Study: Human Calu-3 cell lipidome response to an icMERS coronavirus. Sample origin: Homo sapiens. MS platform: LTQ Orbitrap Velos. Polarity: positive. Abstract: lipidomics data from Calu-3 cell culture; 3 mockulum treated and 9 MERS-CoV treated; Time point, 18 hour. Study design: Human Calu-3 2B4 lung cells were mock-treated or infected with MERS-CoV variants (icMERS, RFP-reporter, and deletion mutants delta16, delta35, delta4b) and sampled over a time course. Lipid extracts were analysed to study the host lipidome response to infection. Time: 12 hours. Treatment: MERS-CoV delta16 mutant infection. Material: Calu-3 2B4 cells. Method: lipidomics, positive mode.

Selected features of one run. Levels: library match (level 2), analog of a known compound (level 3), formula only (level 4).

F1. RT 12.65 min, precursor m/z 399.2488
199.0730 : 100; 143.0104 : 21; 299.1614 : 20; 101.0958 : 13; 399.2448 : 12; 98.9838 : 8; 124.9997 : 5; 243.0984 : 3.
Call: Level 2: Tri(butoxyethyl)phosphate | C18H39O7P | [M+H]+ | CCCCOCCOP(=O)(OCCOCCCC)OCCOCCCC No standard was run, so an isomer is possible.
Peak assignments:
  m/z 98.9838 H4O4P+
  m/z 101.0958 C6H13O+ (piece *CCOCCCC)
  m/z 124.9997 C2H6O4P+
  m/z 143.0104 C2H8O5P+
  m/z 199.0730 C6H16O5P+
  m/z 243.0984 C8H20O6P+
  m/z 299.1614 C12H28O6P+ (piece *OP(=O)(OCCOCCCC)OCCOCCCC)

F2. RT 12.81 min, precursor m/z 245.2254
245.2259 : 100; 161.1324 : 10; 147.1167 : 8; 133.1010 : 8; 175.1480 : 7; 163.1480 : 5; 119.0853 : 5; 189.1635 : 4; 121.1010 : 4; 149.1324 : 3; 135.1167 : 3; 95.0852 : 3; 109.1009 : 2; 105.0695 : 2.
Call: Ion formula C18H29+; adduct and structure open. Estimated probability 1.00.
Peak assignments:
  m/z 95.0852 C7H11+
  m/z 105.0695 C8H9+
  m/z 109.1009 C8H13+
  m/z 119.0853 C9H11+
  m/z 121.1010 C9H13+
  m/z 133.1010 C10H13+
  m/z 135.1167 C10H15+
  m/z 147.1167 C11H15+
  m/z 149.1324 C11H17+
  m/z 161.1324 C12H17+
  m/z 163.1480 C12H19+
  m/z 175.1480 C13H19+
  m/z 189.1635 C14H21+
  m/z 245.2259 C18H29+ (precursor)

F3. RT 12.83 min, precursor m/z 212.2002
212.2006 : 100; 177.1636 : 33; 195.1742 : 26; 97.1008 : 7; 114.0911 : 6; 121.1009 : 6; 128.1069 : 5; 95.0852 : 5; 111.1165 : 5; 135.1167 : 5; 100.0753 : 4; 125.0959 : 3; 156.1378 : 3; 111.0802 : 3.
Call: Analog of delta-Tridecalactone (CCCCCCCCC1CCCC(=O)O1); mass difference -0.9840, +HN -O. 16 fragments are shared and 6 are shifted. Formula C13H25NO, [M+H]+. Likely change: O replaced by NH (such as acid to amide). The link is tentative.
Peak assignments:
  m/z 95.0852 C7H11+
  m/z 97.1008 C7H13+
  m/z 100.0753 C5H10NO+
  m/z 111.1165 C8H15+
  m/z 114.0911 C6H12NO+
  m/z 125.0959 C8H13O+
  m/z 128.1069 C7H14NO+
  m/z 135.1167 C10H15+
  m/z 156.1378 C9H18NO+
  m/z 177.1636 C13H21+
  m/z 195.1742 C13H23O+
  m/z 212.2006 C13H26NO+ (precursor)

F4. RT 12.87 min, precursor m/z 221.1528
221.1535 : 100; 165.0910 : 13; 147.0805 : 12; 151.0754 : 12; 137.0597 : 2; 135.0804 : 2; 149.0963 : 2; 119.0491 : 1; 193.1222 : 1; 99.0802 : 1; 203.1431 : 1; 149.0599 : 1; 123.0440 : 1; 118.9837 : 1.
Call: Ion formula C14H21O2+; adduct and structure open. Likely class: Organooxygen compounds. Estimated probability 1.00.
Peak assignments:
  m/z 99.0802 C6H11O+
  m/z 119.0491 C8H7O+
  m/z 123.0440 C7H7O2+
  m/z 135.0804 C9H11O+
  m/z 137.0597 C8H9O2+
  m/z 147.0805 C10H11O+
  m/z 149.0599 C9H9O2+
  m/z 149.0963 C10H13O+
  m/z 151.0754 C9H11O2+
  m/z 165.0910 C10H13O2+
  m/z 193.1222 C12H17O2+
  m/z 203.1431 C14H19O+
  m/z 221.1535 C14H21O2+ (precursor)

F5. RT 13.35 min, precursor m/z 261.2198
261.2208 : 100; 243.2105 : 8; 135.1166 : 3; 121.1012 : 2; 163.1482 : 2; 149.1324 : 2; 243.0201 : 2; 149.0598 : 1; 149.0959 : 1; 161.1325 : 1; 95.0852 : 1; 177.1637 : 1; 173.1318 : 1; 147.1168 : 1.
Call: Ion formula C18H29O+; adduct and structure open. Estimated probability 1.00.
Peak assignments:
  m/z 95.0852 C7H11+
  m/z 121.1012 C9H13+
  m/z 135.1166 C10H15+
  m/z 147.1168 C11H15+
  m/z 149.0959 C10H13O+
  m/z 149.1324 C11H17+
  m/z 161.1325 C12H17+
  m/z 163.1482 C12H19+
  m/z 173.1318 C13H17+
  m/z 177.1637 C13H21+
  m/z 243.2105 C18H27+
  m/z 261.2208 C18H29O+ (precursor)

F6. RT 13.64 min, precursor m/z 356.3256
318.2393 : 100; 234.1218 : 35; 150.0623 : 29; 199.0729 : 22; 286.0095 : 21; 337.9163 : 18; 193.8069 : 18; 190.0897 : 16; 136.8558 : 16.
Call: Unknown.

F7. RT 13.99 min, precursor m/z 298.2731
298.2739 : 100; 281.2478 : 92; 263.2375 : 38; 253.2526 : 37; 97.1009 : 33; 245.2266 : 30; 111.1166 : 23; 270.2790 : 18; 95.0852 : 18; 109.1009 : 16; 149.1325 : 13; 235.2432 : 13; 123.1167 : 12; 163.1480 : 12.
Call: Ion formula C18H36NO2+; adduct and structure open. Estimated probability 0.98.
Peak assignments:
  m/z 95.0852 C7H11+
  m/z 97.1009 C7H13+
  m/z 109.1009 C8H13+
  m/z 111.1166 C8H15+
  m/z 123.1167 C9H15+
  m/z 149.1325 C11H17+
  m/z 163.1480 C12H19+
  m/z 245.2266 C18H29+
  m/z 253.2526 C17H33O+
  m/z 263.2375 C18H31O+
  m/z 270.2790 C17H36NO+
  m/z 281.2478 C18H33O2+
  m/z 298.2739 C18H36NO2+ (precursor)
Structure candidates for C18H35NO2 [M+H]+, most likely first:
  10-oxooctadecanamide, CCCCCCCCC(=O)CCCCCCCCC(N)=O, p=42%
  8-(3-octyloxiran-2-yl)octanamide, CCCCCCCCC1OC1CCCCCCCC(N)=O, p=8%
  other, p=50%

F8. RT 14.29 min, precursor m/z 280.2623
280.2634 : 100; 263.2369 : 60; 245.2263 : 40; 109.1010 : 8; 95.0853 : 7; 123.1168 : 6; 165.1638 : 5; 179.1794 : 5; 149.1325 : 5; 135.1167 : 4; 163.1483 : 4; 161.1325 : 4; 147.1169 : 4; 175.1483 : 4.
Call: Ion formula C18H34NO+; adduct and structure open. Estimated probability 1.00.
Peak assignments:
  m/z 95.0853 C7H11+
  m/z 109.1010 C8H13+
  m/z 123.1168 C9H15+
  m/z 135.1167 C10H15+
  m/z 147.1169 C11H15+
  m/z 149.1325 C11H17+
  m/z 163.1483 C12H19+
  m/z 165.1638 C12H21+
  m/z 179.1794 C13H23+
  m/z 245.2263 C18H29+
  m/z 263.2369 C18H31O+
  m/z 280.2634 C18H34NO+ (precursor)

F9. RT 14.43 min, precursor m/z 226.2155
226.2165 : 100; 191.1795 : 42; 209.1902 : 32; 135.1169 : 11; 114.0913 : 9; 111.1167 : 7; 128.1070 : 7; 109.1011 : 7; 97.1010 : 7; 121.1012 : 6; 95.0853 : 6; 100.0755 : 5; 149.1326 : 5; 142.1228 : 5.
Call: Ion formula C14H28NO+; adduct and structure open. Likely class: Fatty Acyls. Estimated probability 0.92.
Peak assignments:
  m/z 95.0853 C7H11+
  m/z 97.1010 C7H13+
  m/z 100.0755 C5H10NO+
  m/z 109.1011 C8H13+
  m/z 111.1167 C8H15+
  m/z 114.0913 C6H12NO+
  m/z 121.1012 C9H13+
  m/z 128.1070 C7H14NO+
  m/z 142.1228 C8H16NO+
  m/z 149.1326 C11H17+
  m/z 191.1795 C14H23+
  m/z 209.1902 C14H25O+
  m/z 226.2165 C14H28NO+ (precursor)

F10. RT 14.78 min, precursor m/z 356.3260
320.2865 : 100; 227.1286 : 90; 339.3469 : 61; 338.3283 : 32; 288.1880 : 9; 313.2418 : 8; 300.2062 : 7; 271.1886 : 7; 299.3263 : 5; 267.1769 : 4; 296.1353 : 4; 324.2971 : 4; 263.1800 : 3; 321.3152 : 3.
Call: Unknown.

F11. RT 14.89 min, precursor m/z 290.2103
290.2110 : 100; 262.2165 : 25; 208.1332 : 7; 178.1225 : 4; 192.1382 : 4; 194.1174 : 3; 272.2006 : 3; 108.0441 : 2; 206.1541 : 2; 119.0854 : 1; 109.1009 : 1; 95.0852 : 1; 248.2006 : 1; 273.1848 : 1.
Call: Ion formula C18H28NO2+; adduct and structure open. Estimated probability 0.96.
Peak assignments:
  m/z 95.0852 C7H11+
  m/z 108.0441 C6H6NO+
  m/z 109.1009 C8H13+
  m/z 119.0854 C9H11+
  m/z 178.1225 C11H16NO+
  m/z 192.1382 C12H18NO+
  m/z 194.1174 C11H16NO2+
  m/z 206.1541 C13H20NO+
  m/z 208.1332 C12H18NO2+
  m/z 248.2006 C16H26NO+
  m/z 262.2165 C17H28NO+
  m/z 272.2006 C18H26NO+
  m/z 273.1848 C18H25O2+
  m/z 290.2110 C18H28NO2+ (precursor)

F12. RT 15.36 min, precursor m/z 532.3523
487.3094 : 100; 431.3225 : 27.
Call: Not annotated.

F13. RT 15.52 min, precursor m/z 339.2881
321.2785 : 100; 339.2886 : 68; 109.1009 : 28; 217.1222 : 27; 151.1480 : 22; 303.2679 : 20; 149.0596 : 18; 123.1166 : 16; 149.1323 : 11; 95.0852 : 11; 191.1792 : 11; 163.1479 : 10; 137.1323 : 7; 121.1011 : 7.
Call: Ion formula C21H39O3+; adduct and structure open. Estimated probability 0.99.
Peak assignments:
  m/z 95.0852 C7H11+
  m/z 109.1009 C8H13+
  m/z 121.1011 C9H13+
  m/z 123.1166 C9H15+
  m/z 137.1323 C10H17+
  m/z 149.1323 C11H17+
  m/z 151.1480 C11H19+
  m/z 163.1479 C12H19+
  m/z 191.1792 C14H23+
  m/z 303.2679 C21H35O+
  m/z 321.2785 C21H37O2+
  m/z 339.2886 C21H39O3+ (precursor)

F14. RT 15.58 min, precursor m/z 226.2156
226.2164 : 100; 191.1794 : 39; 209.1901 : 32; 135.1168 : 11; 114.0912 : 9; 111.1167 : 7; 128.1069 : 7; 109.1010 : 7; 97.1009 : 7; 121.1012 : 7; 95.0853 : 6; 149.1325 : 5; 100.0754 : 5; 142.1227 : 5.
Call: Ion formula C14H28NO+; adduct and structure open. Estimated probability 0.92.
Peak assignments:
  m/z 95.0853 C7H11+
  m/z 97.1009 C7H13+
  m/z 100.0754 C5H10NO+
  m/z 109.1010 C8H13+
  m/z 111.1167 C8H15+
  m/z 114.0912 C6H12NO+
  m/z 121.1012 C9H13+
  m/z 128.1069 C7H14NO+
  m/z 142.1227 C8H16NO+
  m/z 149.1325 C11H17+
  m/z 191.1794 C14H23+
  m/z 209.1901 C14H25O+
  m/z 226.2164 C14H28NO+ (precursor)

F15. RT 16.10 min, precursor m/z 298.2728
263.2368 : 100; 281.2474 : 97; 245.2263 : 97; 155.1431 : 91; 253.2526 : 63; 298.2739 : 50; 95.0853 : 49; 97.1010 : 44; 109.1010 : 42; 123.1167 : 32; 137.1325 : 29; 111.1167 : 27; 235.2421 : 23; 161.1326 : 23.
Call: Ion formula C18H36NO2+; adduct and structure open. Estimated probability 0.98.
Peak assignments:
  m/z 95.0853 C7H11+
  m/z 97.1010 C7H13+
  m/z 109.1010 C8H13+
  m/z 111.1167 C8H15+
  m/z 123.1167 C9H15+
  m/z 137.1325 C10H17+
  m/z 155.1431 C10H19O+
  m/z 161.1326 C12H17+
  m/z 235.2421 C17H31+
  m/z 245.2263 C18H29+
  m/z 253.2526 C17H33O+
  m/z 263.2368 C18H31O+
  m/z 281.2474 C18H33O2+
  m/z 298.2739 C18H36NO2+ (precursor)
Structure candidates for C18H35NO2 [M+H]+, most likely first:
  10-oxooctadecanamide, CCCCCCCCC(=O)CCCCCCCCC(N)=O, p=42%
  8-(3-octyloxiran-2-yl)octanamide, CCCCCCCCC1OC1CCCCCCCC(N)=O, p=8%
  other, p=50%

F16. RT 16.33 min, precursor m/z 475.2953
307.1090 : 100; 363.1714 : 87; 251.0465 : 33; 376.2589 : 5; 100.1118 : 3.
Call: C28H44O4P+; most likely C28H43O4P as [M+H]+. No structure assigned. Likely class: Organic phosphoric acids and derivatives. Estimated probability 0.98.
Peak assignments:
  m/z 251.0465 C12H12O4P+
  m/z 307.1090 C16H20O4P+
  m/z 363.1714 C20H28O4P+
Structure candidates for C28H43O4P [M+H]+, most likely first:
  bis(2,4-ditert-butylphenyl) hydrogen phosphate, CC(C)(C)c1ccc(OP(=O)(O)Oc2ccc(C(C)(C)C)cc2C(C)(C)C)c(C(C)(C)C)c1, p=35%
  other, p=65%

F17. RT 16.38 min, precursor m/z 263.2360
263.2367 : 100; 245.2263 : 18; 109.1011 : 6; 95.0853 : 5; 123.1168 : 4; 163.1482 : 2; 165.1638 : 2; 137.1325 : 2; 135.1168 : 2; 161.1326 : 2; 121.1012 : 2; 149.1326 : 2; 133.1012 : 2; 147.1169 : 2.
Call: Ion formula C18H31O+; adduct and structure open. Estimated probability 1.00.
Peak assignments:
  m/z 95.0853 C7H11+
  m/z 109.1011 C8H13+
  m/z 121.1012 C9H13+
  m/z 123.1168 C9H15+
  m/z 133.1012 C10H13+
  m/z 135.1168 C10H15+
  m/z 137.1325 C10H17+
  m/z 147.1169 C11H15+
  m/z 149.1326 C11H17+
  m/z 161.1326 C12H17+
  m/z 163.1482 C12H19+
  m/z 165.1638 C12H21+
  m/z 245.2263 C18H29+
  m/z 263.2367 C18H31O+ (precursor)

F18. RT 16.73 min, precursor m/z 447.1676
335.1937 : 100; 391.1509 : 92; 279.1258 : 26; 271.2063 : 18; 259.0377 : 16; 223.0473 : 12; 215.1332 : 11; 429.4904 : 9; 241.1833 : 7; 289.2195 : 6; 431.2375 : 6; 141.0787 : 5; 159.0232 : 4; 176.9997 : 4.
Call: No annotation.

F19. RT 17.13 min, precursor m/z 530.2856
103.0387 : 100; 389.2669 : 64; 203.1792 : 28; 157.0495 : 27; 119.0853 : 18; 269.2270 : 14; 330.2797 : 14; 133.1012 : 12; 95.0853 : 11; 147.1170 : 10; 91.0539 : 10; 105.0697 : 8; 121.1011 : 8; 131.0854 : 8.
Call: C26H45NO8P+; most likely C26H44NO8P as [M+H]+. No structure assigned. Estimated probability 0.98.
Peak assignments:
  m/z 91.0539 C7H7+
  m/z 95.0853 C7H11+
  m/z 103.0387 C4H7O3+
  m/z 105.0697 C8H9+
  m/z 119.0853 C9H11+
  m/z 121.1011 C9H13+
  m/z 131.0854 C10H11+
  m/z 133.1012 C10H13+
  m/z 147.1170 C11H15+
  m/z 157.0495 C7H9O4+
  m/z 203.1792 C15H23+
  m/z 269.2270 C20H29+
  m/z 330.2797 C22H36NO+
  m/z 389.2669 C24H37O4+
Structure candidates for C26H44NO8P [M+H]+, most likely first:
  CCCCCC=CCC=CCC=CCC=CCCCC(=O)OCC(COP(=O)(O)OCCN)OC=O (in silico), p=7%
  CCCCCC=CCC=CCC=CCC=CCCCC(=O)OC(COC=O)COP(=O)(O)OCCN (in silico), p=6%
  other, p=87%

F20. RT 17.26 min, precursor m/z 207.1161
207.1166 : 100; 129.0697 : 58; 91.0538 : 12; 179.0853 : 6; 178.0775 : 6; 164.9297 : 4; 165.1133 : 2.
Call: Ion formula C16H15+; adduct and structure open. Estimated probability 1.00.
Peak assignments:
  m/z 91.0538 C7H7+
  m/z 129.0697 C10H9+
  m/z 179.0853 C14H11+
  m/z 207.1166 C16H15+ (precursor)

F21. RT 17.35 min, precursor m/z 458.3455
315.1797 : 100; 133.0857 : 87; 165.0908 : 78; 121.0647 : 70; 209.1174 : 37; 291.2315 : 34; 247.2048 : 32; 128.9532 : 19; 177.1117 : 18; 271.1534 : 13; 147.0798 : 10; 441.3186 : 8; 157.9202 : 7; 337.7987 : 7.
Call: C25H48NO6+; most likely C25H44O6 as [M+NH4]+. No structure assigned. Estimated probability 0.98.
Peak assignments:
  m/z 121.0647 C8H9O+
  m/z 147.0798 C10H11O+
  m/z 165.0908 C10H13O2+
  m/z 209.1174 C12H17O3+
  m/z 247.2048 C17H27O+
  m/z 271.1534 C14H23O5+
  m/z 315.1797 C16H27O6+
Structure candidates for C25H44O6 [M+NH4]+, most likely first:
  CCCCCCC(C)(C)c1ccc(OCCOCCOCCOCCOCCO)cc1, p=43%
  CCCCCCCCCc1ccc(OCCOCCOCCOCCOCCO)cc1, p=11%
  CCCCCC(C)(CC)c1ccc(OCCOCCOCCOCCOCCO)cc1, p=4%
  CCC(C)CCC(CC)c1ccc(OCCOCCOCCOCCOCCO)cc1, p=4%
  other, p=38%

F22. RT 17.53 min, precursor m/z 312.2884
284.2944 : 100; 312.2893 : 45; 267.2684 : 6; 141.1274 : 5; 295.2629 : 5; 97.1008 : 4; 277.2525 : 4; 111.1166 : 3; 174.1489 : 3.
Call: Ion formula C19H38NO2+; adduct and structure open. Estimated probability 0.99.
Peak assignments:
  m/z 141.1274 C9H17O+
  m/z 267.2684 C18H35O+
  m/z 284.2944 C18H38NO+
  m/z 295.2629 C19H35O2+
  m/z 312.2893 C19H38NO2+ (precursor)

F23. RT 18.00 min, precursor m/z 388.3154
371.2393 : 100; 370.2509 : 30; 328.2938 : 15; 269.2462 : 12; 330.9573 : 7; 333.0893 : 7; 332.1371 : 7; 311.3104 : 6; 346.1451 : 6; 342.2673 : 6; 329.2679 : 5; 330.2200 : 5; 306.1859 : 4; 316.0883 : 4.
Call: No confident match or formula.

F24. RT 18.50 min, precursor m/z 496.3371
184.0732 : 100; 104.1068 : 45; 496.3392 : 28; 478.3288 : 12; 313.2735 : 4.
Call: Fragments are those of a lysophosphatidylcholine. Mass fits LPC 16:0, C24H50NO7P, as [M+H]+.
Peak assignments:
  m/z 104.1068 C5H14NO+
  m/z 184.0732 C5H15NO4P+
  m/z 478.3288 C24H49NO6P+
  m/z 496.3392 C24H51NO7P+ (precursor)

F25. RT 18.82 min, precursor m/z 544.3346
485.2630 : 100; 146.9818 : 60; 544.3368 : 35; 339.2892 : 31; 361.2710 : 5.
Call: C26H52NNaO7P+; most likely C26H52NO7P as [M+Na]+. No structure assigned. Likely class: Glycerophospholipids. Estimated probability 0.99.
Peak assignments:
  m/z 146.9818 C2H5NaO4P+
  m/z 339.2892 C21H39O3+
  m/z 361.2710 C21H38NaO3+
  m/z 485.2630 C23H43NaO7P+
  m/z 544.3368 C26H52NNaO7P+ (precursor)

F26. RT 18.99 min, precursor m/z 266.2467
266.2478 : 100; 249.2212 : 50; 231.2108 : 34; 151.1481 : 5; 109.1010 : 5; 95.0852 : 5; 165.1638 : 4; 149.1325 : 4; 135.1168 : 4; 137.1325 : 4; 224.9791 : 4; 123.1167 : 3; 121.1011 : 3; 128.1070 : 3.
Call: Ion formula C17H32NO+; adduct and structure open. Estimated probability 0.96.
Peak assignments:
  m/z 95.0852 C7H11+
  m/z 109.1010 C8H13+
  m/z 121.1011 C9H13+
  m/z 123.1167 C9H15+
  m/z 128.1070 C7H14NO+
  m/z 135.1168 C10H15+
  m/z 137.1325 C10H17+
  m/z 149.1325 C11H17+
  m/z 151.1481 C11H19+
  m/z 165.1638 C12H21+
  m/z 231.2108 C17H27+
  m/z 249.2212 C17H29O+
  m/z 266.2478 C17H32NO+ (precursor)

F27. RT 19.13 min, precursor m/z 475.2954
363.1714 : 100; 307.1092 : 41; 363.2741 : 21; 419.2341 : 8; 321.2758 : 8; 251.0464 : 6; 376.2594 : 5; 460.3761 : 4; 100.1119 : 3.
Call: C28H44O4P+; most likely C28H43O4P as [M+H]+. No structure assigned. Estimated probability 0.96.
Peak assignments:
  m/z 251.0464 C12H12O4P+
  m/z 307.1092 C16H20O4P+
  m/z 363.1714 C20H28O4P+
  m/z 419.2341 C24H36O4P+
Structure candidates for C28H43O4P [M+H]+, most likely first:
  bis(2,4-ditert-butylphenyl) hydrogen phosphate, CC(C)(C)c1ccc(OP(=O)(O)Oc2ccc(C(C)(C)C)cc2C(C)(C)C)c(C(C)(C)C)c1, p=34%
  other, p=66%

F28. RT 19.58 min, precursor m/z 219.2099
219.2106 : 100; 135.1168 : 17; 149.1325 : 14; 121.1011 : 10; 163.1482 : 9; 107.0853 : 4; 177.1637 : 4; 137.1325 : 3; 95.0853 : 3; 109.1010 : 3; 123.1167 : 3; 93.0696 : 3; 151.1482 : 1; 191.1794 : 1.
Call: Ion formula C16H27+; adduct and structure open. Estimated probability 1.00.
Peak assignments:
  m/z 93.0696 C7H9+
  m/z 95.0853 C7H11+
  m/z 107.0853 C8H11+
  m/z 109.1010 C8H13+
  m/z 121.1011 C9H13+
  m/z 123.1167 C9H15+
  m/z 135.1168 C10H15+
  m/z 137.1325 C10H17+
  m/z 149.1325 C11H17+
  m/z 151.1482 C11H19+
  m/z 163.1482 C12H19+
  m/z 177.1637 C13H21+
  m/z 191.1794 C14H23+
  m/z 219.2106 C16H27+ (precursor)

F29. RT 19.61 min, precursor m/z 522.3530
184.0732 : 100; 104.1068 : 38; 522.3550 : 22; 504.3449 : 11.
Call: Lipid: LPC 18:1 (C26H52NO7P, [M+H]+). The chain is known only by its carbons and double bonds.
Peak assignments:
  m/z 104.1068 C5H14NO+
  m/z 184.0732 C5H15NO4P+
  m/z 504.3449 C26H51NO6P+
  m/z 522.3550 C26H53NO7P+ (precursor)

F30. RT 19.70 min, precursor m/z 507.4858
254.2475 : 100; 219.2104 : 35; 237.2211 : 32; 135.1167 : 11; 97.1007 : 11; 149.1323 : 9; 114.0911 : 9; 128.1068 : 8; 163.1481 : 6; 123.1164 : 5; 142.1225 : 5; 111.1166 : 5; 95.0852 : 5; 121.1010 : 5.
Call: Ion formula C32H63N2O2+; adduct and structure open. Estimated probability 0.91.
Peak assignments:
  m/z 95.0852 C7H11+
  m/z 97.1007 C7H13+
  m/z 111.1166 C8H15+
  m/z 114.0911 C6H12NO+
  m/z 121.1010 C9H13+
  m/z 123.1164 C9H15+
  m/z 128.1068 C7H14NO+
  m/z 135.1167 C10H15+
  m/z 142.1225 C8H16NO+
  m/z 149.1323 C11H17+
  m/z 163.1481 C12H19+
  m/z 219.2104 C16H27+
  m/z 237.2211 C16H29O+
  m/z 254.2475 C16H32NO+

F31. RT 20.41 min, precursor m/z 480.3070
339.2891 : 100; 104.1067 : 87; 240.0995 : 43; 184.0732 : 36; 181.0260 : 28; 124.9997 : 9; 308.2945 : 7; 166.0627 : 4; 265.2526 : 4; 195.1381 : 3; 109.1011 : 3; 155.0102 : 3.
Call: Ion formula C23H47NO7P+; adduct and structure open. Estimated probability 1.00.
Peak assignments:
  m/z 104.1067 C5H14NO+
  m/z 124.9997 C2H6O4P+
  m/z 166.0627 C5H13NO3P+
  m/z 181.0260 C5H10O5P+
  m/z 184.0732 C5H15NO4P+
  m/z 240.0995 C8H19NO5P+
  m/z 308.2945 C20H38NO+
  m/z 339.2891 C21H39O3+

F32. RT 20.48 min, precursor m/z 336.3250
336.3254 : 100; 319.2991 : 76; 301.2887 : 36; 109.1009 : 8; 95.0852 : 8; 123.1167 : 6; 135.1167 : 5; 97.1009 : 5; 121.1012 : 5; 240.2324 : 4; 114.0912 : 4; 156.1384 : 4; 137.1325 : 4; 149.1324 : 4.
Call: Ion formula C22H42NO+; adduct and structure open. Estimated probability 0.98.
Peak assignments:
  m/z 95.0852 C7H11+
  m/z 97.1009 C7H13+
  m/z 109.1009 C8H13+
  m/z 114.0912 C6H12NO+
  m/z 121.1012 C9H13+
  m/z 123.1167 C9H15+
  m/z 135.1167 C10H15+
  m/z 137.1325 C10H17+
  m/z 149.1324 C11H17+
  m/z 156.1384 C9H18NO+
  m/z 240.2324 C15H30NO+
  m/z 301.2887 C22H37+
  m/z 319.2991 C22H39O+
  m/z 336.3254 C22H42NO+ (precursor)

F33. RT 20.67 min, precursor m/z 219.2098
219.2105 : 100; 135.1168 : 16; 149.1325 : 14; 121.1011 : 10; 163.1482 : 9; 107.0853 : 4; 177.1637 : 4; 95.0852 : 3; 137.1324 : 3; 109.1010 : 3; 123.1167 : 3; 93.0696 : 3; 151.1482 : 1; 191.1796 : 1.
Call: Ion formula C16H27+; adduct and structure open. Estimated probability 1.00.
Peak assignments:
  m/z 93.0696 C7H9+
  m/z 95.0852 C7H11+
  m/z 107.0853 C8H11+
  m/z 109.1010 C8H13+
  m/z 121.1011 C9H13+
  m/z 123.1167 C9H15+
  m/z 135.1168 C10H15+
  m/z 137.1324 C10H17+
  m/z 149.1325 C11H17+
  m/z 151.1482 C11H19+
  m/z 163.1482 C12H19+
  m/z 177.1637 C13H21+
  m/z 191.1796 C14H23+
  m/z 219.2105 C16H27+ (precursor)
